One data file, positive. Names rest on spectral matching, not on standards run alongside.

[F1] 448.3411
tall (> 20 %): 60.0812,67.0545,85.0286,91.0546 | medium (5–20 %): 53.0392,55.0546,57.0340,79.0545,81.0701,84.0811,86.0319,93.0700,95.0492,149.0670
Fragment formulas: 91.0546 C7H7+, 85.0286 C4H5O2+, 67.0545 C5H7+, 60.0812 C3H10N+. [M+H]+ of C27H45NO4. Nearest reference: CAR 20:4; the fit is partial. Double-bond position and branching are not determined. (acylcarnitine). Eluted at 5.6 min. Collision energy 53.

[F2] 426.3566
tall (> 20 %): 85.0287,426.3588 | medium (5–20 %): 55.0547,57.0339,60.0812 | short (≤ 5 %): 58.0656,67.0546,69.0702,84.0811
Peaks explained: 85.0287 C4H5O2+, 60.0812 C3H10N+, 57.0339 C3H5O+. C25H47NO4, seen as [M+H]+: CAR 18:1. (acylcarnitine). Eluted at 5.7 min. Collision energy 53.

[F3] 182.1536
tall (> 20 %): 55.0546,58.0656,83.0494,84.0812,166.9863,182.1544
Peaks explained: 83.0494 C5H7O+, 58.0656 C3H8N+. The ion is C11H20NO+. Eluted at 5.7 min. Collision energy 53.
Structure candidates for C11H20NO [M]+, most likely first: CC(C)=CC(=O)C1CCC[N+]1(C)C (in silico) 0.10; something else 0.90

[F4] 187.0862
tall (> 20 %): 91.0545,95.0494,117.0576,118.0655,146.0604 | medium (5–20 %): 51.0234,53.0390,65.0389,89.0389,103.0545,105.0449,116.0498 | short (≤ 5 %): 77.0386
Fragment formulas: 146.0604 C9H8NO+, 118.0655 C8H8N+, 91.0545 C7H7+. The ion is C11H11N2O+. Eluted at 5.7 min. Collision energy 53.

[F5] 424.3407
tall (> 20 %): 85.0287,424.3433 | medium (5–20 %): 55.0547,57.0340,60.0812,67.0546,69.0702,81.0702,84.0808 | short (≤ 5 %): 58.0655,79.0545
Fragments: 85.0287 C4H5O2+, 60.0812 C3H10N+, 57.0340 C3H5O+, 55.0547 C4H7+. The ion is C25H46NO4+. Likely class: Fatty Acyls. Eluted at 5.8 min. Collision energy 53.

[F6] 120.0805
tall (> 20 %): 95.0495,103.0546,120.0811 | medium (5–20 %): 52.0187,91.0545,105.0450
Fragment formulas: 103.0546 C8H7+, 91.0545 C7H7+, 52.0187 C3H2N+. The ion is C8H10N+. Eluted at 5.8 min. Collision energy 53.

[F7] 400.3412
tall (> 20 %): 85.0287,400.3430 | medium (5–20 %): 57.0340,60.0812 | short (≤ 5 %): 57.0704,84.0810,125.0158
Fragments: 85.0287 C4H5O2+, 84.0810 C5H10N+, 60.0812 C3H10N+, 57.0704 C4H9+, 57.0340 C3H5O+. The ion is C23H46NO4+. Eluted at 5.8 min. Collision energy 53.

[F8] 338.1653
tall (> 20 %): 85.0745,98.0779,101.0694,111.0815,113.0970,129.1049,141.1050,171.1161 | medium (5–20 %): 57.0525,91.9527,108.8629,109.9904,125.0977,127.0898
Not annotated. Eluted at 5.8 min. Collision energy 53.

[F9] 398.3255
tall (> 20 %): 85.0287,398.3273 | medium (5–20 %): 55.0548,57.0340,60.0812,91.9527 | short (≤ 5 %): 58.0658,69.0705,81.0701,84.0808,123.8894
The ion is C23H44NO4+. Eluted at 5.8 min. Collision energy 53.

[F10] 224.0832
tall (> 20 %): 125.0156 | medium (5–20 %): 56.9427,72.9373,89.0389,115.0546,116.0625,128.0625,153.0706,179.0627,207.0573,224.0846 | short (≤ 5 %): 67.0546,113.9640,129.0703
Fragments: 207.0573 C12H12ClO+, 179.0627 C11H12Cl+, 125.0156 C7H6Cl+, 89.0389 C7H5+. The ion is C12H15ClNO+. Eluted at 5.9 min. Collision energy 53.

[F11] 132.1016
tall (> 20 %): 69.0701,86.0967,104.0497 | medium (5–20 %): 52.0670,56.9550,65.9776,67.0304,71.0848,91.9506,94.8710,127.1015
Assigned ions: 86.0967 C5H12N+, 71.0848 C5H11+, 69.0701 C5H9+. Ion C6H14NO2+, likely [M+H]+ of C6H13NO2; structure open. Likely class: Carboxylic acids and derivatives. Eluted at 5.9 min. Collision energy 53.
Structure candidates for C6H13NO2 [M+H]+, most likely first: Isoleucine, CCC(C)C(N)C(=O)O 0.30; Leucine, CC(C)CC(N)C(=O)O 0.09; Norleucine, CCCCC(N)C(=O)O 0.08; something else 0.53

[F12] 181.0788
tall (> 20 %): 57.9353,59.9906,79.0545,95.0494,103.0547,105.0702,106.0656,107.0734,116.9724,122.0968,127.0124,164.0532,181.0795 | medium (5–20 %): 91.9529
Peaks explained: 164.0532 C9H10NS+, 122.0968 C8H12N+, 105.0702 C8H9+. Ion C9H13N2S+, likely [M+H]+ of C9H12N2S; structure open. Likely class: Benzene and substituted derivatives. Eluted at 5.9 min. Collision energy 53.
Structure candidates for C9H12N2S [M+H]+, most likely first: (2,6-dimethylphenyl)thiourea, Cc1cccc(C)c1NC(N)=S 0.18; something else 0.82

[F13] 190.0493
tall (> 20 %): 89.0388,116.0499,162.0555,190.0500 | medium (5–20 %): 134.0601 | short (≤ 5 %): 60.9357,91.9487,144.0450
Fragments: 162.0555 C9H8NO2+, 144.0450 C9H6NO+, 134.0601 C8H8NO+, 116.0499 C8H6N+, 89.0388 C7H5+. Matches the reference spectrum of Kynurenic acid. Formula C10H7NO3, ion [M+H]+, structure c1ccc2[nH]c(C(=O)O)cc(=O)c2c1. The isomer 1-oxo-1,2-dihydroisoquinoline-3-carboxylic acid (O=C(O)c1cc2ccccc2c(=O)[nH]1) fits about as well. Eluted at 6.0 min. Collision energy 53.

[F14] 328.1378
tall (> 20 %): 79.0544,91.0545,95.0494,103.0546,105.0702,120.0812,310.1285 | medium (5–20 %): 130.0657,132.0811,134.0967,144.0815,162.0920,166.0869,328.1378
Peaks explained: 120.0812 C8H10N+, 105.0702 C8H9+, 103.0546 C8H7+, 95.0494 C6H7O+, 91.0545 C7H7+, 79.0544 C6H7+. Ion C15H22NO7+, likely [M+H]+ of C15H21NO7; structure open. Eluted at 6.0 min. Collision energy 53.
Structure candidates for C15H21NO7 [M+H]+, most likely first: O=CC(NC(Cc1ccccc1)C(=O)O)C(O)C(O)C(O)CO 0.13; O=C(O)C(Cc1ccccc1)NC1OC(CO)C(O)C(O)C1O (in silico) 0.05; something else 0.82

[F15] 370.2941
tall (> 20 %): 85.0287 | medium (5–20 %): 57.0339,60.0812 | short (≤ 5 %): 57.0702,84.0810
Fragments: 85.0287 C4H5O2+, 60.0812 C3H10N+, 57.0339 C3H5O+. The ion is C21H40NO4+. Likely class: Fatty Acyls. Eluted at 6.0 min. Collision energy 53.

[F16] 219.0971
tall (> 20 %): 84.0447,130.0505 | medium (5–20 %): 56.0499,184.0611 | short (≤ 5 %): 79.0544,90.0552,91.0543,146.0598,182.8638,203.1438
Fragment formulas: 184.0611 C8H10NO4+, 130.0505 C5H8NO3+, 84.0447 C4H6NO+, 56.0499 C3H6N+. Ion C8H15N2O5+, likely [M+H]+ of C8H14N2O5; structure open. Likely class: Carboxylic acids and derivatives. Eluted at 6.0 min. Collision energy 53.
Structure candidates for C8H14N2O5 [M+H]+, most likely first: Alanine glutamate, CC(N)C(=O)NC(CCC(=O)O)C(=O)O 0.30; CC(NC(=O)CCC(N)C(=O)O)C(=O)O 0.13; N-lactoylglutamine, CC(O)C(=O)NC(CCC(N)=O)C(=O)O 0.06; something else 0.51

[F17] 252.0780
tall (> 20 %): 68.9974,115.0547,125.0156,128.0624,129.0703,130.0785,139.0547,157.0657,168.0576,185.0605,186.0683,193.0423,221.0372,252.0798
Ion C13H15ClNO2+, likely [M+H]+ of C13H14ClNO2; structure open. Eluted at 6.1 min. Collision energy 53.

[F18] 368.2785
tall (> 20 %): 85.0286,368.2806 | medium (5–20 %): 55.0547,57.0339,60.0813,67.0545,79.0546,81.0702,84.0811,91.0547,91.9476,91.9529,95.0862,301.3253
Main product ions: 85.0286 C4H5O2+, 60.0813 C3H10N+. The ion is C21H38NO4+. Eluted at 6.1 min. Collision energy 53.

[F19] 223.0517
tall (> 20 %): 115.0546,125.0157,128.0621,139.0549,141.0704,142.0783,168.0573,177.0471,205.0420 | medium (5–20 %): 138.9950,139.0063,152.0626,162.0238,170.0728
Peaks explained: 141.0704 C11H9+, 115.0546 C9H7+. The ion is C12H12ClO2+. Eluted at 6.2 min. Collision energy 53.

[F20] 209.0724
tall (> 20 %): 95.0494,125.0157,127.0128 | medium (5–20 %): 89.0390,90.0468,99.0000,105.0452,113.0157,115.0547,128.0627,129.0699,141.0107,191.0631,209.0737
Fragments: 191.0631 C12H12Cl+, 141.0107 C7H6ClO+, 125.0157 C7H6Cl+, 115.0547 C9H7+, 95.0494 C6H7O+, 89.0390 C7H5+. The ion is C12H14ClO+. Eluted at 6.2 min. Collision energy 53.

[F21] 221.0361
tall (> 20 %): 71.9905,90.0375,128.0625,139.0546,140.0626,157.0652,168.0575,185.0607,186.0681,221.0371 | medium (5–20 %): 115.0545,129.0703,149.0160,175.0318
Main product ions: 185.0607 C12H9O2+, 139.0546 C11H7+. Ion C12H10ClO2+, likely [M+H]+ of C12H9ClO2; structure open. Likely class: Benzene and substituted derivatives. Eluted at 6.2 min. Collision energy 53.

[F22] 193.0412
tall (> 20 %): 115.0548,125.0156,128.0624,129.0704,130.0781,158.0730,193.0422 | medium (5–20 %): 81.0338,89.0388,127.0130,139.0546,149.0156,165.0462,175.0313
Main product ions: 175.0313 C11H8Cl+, 129.0704 C10H9+, 125.0156 C7H6Cl+, 115.0548 C9H7+. The ion is C11H10ClO+. Eluted at 6.2 min. Collision energy 53.

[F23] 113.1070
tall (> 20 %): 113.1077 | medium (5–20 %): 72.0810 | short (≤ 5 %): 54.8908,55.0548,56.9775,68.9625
The ion is C6H13N2+. Eluted at 6.3 min. Collision energy 53.

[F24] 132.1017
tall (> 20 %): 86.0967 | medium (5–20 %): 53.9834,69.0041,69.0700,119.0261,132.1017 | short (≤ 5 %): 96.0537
Assigned ions: 86.0967 C5H12N+, 69.0700 C5H9+. Ion C6H14NO2+, likely [M+H]+ of C6H13NO2; structure open. Likely class: Carboxylic acids and derivatives. Eluted at 6.3 min. Collision energy 53.
Structure candidates for C6H13NO2 [M+H]+, most likely first: Leucine, CC(C)CC(N)C(=O)O 0.32; Norleucine, CCCCC(N)C(=O)O 0.06; something else 0.62

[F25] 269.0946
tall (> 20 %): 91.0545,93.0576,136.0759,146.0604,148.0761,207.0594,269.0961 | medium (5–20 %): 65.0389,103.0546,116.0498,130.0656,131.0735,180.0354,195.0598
Fragments: 207.0594 C10H11N2OS+, 146.0604 C9H8NO+, 91.0545 C7H7+. Best ion formula, uncertain: C12H17N2O3S+. Eluted at 6.3 min. Collision energy 53.

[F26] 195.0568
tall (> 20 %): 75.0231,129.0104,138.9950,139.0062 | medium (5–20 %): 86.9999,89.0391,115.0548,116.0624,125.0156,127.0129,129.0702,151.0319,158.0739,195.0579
Main product ions: 138.9950 C7H4ClO+, 129.0104 C6H6ClO+, 125.0156 C7H6Cl+. The ion is C11H12ClO+. Eluted at 6.3 min. Collision energy 53.

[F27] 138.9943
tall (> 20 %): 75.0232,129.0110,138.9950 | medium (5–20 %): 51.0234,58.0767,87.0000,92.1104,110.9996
Assigned ions: 110.9996 C6H4Cl+, 51.0234 C4H3+. Best ion formula, uncertain: C7H4ClO+. Eluted at 6.3 min. Collision energy 53.

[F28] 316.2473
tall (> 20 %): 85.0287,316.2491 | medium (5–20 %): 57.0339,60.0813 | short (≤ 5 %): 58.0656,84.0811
Fragments: 85.0287 C4H5O2+, 84.0811 C5H10N+, 60.0813 C3H10N+, 58.0656 C3H8N+, 57.0339 C3H5O+. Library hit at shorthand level: CAR 10:0 | C17H33NO4 | [M+H]+. Eluted at 6.4 min. Collision energy 53.

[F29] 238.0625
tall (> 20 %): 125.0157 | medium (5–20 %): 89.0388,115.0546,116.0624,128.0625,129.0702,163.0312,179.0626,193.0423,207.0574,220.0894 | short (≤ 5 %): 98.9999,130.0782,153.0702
Fragments: 193.0423 C11H10ClO+, 179.0626 C11H12Cl+, 129.0702 C10H9+, 125.0157 C7H6Cl+, 115.0546 C9H7+, 89.0388 C7H5+. The ion is C12H13ClNO2+. Likely class: Benzene and substituted derivatives. Eluted at 6.4 min. Collision energy 53.

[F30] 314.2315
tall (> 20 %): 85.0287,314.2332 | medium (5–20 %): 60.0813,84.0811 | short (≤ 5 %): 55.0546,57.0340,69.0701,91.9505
Fragments: 85.0287 C4H5O2+, 60.0813 C3H10N+. The ion is C17H32NO4+. Likely class: Fatty Acyls. Eluted at 6.4 min. Collision energy 53.

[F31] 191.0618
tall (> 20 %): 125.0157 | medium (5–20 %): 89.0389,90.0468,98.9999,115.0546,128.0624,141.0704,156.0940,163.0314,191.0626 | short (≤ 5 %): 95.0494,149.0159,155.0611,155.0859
Main product ions: 141.0704 C11H9+, 125.0157 C7H6Cl+, 89.0389 C7H5+. The ion is C12H12Cl+. Likely class: Benzene and substituted derivatives. Eluted at 6.5 min. Collision energy 53.

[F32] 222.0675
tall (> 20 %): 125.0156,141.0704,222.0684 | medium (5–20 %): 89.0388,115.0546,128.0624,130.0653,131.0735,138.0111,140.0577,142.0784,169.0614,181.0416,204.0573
Peaks explained: 141.0704 C11H9+, 125.0156 C7H6Cl+. The ion is C12H13ClNO+. Eluted at 6.5 min. Collision energy 53.

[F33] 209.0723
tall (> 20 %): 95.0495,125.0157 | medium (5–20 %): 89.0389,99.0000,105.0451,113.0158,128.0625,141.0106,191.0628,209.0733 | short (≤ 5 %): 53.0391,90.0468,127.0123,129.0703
Fragment formulas: 191.0628 C12H12Cl+, 141.0106 C7H6ClO+, 125.0157 C7H6Cl+, 99.0000 C5H4Cl+, 95.0495 C6H7O+, 89.0389 C7H5+. The ion is C12H14ClO+. Eluted at 6.6 min. Collision energy 53.
Structure candidates for C12H13ClO [M+H]+, most likely first: 6-(2-chlorophenyl)bicyclo[3.1.0]hexan-6-ol, OC1(c2ccccc2Cl)C2CCCC21 0.05; (2-chlorophenyl)-cyclopentylmethanone, O=C(c1ccccc1Cl)C1CCCC1 0.04; 1-(2-chlorophenyl)cyclopentane-1-carbaldehyde, O=CC1(c2ccccc2Cl)CCCC1 0.04; 2-(2-chlorophenyl)cyclohexan-1-one, O=C1CCCCC1c1ccccc1Cl 0.03; something else 0.84

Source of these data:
Sample origin: Rattus norvegicus
MS platform: Thermo Q Exactive Orbitrap
Material: serum
Health: control (group housed)
Treatment: vehicle (saline)
Time: 3 weeks treatment
Sample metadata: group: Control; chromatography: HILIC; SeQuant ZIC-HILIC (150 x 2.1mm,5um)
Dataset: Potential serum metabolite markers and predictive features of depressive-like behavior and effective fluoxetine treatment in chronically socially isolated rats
